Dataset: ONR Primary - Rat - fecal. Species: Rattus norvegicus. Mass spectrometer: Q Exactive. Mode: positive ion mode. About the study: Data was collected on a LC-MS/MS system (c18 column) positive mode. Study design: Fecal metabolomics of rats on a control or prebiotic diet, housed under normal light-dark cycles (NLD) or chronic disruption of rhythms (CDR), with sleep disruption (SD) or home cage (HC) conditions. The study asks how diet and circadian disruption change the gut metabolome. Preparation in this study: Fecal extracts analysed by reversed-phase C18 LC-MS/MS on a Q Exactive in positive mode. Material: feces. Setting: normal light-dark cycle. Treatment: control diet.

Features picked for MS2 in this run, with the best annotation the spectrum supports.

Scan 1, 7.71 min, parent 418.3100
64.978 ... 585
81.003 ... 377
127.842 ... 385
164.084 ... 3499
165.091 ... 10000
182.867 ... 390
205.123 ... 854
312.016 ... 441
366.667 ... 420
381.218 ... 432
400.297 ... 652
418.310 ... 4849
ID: Not annotated.

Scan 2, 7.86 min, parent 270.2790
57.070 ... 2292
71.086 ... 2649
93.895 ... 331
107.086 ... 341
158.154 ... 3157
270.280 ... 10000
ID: Likely formula C17H35NO ([M+H]+, ion C17H36NO+). Estimated probability 0.97.
Candidates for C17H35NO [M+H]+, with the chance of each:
N,N-bis(2-ethylhexyl)formamide, CCCCC(CC)CN(C=O)CC(CC)CCCC: 0.28
N,N-dioctylformamide, CCCCCCCCN(C=O)CCCCCCCC: 0.06
N-octylnonanamide, CCCCCCCCNC(=O)CCCCCCCC: 0.04
something else: 0.62
Peak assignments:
57.070 C4H9+
71.086 C5H11+
107.086 C8H11+
158.154 C9H20NO+
270.280 precursor

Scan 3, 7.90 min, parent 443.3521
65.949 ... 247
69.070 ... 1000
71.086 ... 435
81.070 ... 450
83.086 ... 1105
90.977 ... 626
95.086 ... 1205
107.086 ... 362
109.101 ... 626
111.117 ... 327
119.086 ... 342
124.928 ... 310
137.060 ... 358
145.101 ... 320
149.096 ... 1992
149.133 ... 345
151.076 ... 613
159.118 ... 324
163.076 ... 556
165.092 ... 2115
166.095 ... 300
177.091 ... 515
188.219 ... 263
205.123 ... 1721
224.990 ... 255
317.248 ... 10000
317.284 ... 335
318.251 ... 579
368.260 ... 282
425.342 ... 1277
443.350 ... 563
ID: Composition C29H47O3+; not identified further. Estimated probability 1.00.
Peak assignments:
69.070 C5H9+
71.086 C5H11+
81.070 C6H9+
83.086 C6H11+
95.086 C7H11+
109.101 C8H13+
149.096 C10H13O+
151.076 C9H11O2+
163.076 C10H11O2+
165.092 C10H13O2+
177.091 C11H13O2+
205.123 C13H17O2+
317.248 C21H33O2+
425.342 C29H45O2+
443.350 precursor

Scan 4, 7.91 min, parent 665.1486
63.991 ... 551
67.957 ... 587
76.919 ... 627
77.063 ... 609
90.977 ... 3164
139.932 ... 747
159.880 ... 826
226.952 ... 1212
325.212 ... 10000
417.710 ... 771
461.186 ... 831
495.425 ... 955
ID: No confident match or formula.

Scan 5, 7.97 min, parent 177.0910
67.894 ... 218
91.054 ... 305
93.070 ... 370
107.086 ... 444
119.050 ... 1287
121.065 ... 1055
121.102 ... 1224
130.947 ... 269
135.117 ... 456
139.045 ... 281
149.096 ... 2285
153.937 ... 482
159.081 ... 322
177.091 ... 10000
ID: Composition C11H13O2+; not identified further. Estimated probability 1.00.
Peak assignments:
91.054 C7H7+
93.070 C7H9+
107.086 C8H11+
119.050 C8H7O+
121.065 C8H9O+
121.102 C9H13+
149.096 C10H13O+
159.081 C11H11O+
177.091 precursor

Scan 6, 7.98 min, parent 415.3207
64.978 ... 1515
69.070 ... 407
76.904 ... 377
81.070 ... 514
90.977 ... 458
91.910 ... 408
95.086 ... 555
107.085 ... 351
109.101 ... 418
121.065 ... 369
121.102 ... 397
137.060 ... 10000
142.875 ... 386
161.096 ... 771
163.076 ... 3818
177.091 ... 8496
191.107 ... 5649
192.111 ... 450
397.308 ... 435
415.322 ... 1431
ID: Composition C27H43O3+; not identified further. Estimated probability 0.99.
Peak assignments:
69.070 C5H9+
81.070 C6H9+
95.086 C7H11+
109.101 C8H13+
137.060 C8H9O2+
161.096 C11H13O+
163.076 C10H11O2+
177.091 C11H13O2+
191.107 C12H15O2+
415.322 precursor

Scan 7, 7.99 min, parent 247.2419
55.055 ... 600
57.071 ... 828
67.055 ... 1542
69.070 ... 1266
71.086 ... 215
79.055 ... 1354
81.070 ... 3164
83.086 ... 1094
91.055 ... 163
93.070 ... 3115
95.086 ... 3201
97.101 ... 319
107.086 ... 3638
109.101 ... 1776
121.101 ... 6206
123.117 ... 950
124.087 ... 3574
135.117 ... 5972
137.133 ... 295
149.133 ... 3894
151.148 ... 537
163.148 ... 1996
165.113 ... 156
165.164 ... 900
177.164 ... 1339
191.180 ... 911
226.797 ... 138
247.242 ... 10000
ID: Composition C18H31+; not identified further. Estimated probability 1.00.
Peak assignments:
55.055 C4H7+
57.071 C4H9+
67.055 C5H7+
69.070 C5H9+
79.055 C6H7+
81.070 C6H9+
83.086 C6H11+
93.070 C7H9+
95.086 C7H11+
97.101 C7H13+
107.086 C8H11+
109.101 C8H13+
121.101 C9H13+
123.117 C9H15+
135.117 C10H15+
137.133 C10H17+
149.133 C11H17+
151.148 C11H19+
163.148 C12H19+
165.164 C12H21+
177.164 C13H21+
191.180 C14H23+
247.242 precursor

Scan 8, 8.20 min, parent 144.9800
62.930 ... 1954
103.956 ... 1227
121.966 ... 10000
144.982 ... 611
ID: No annotation.
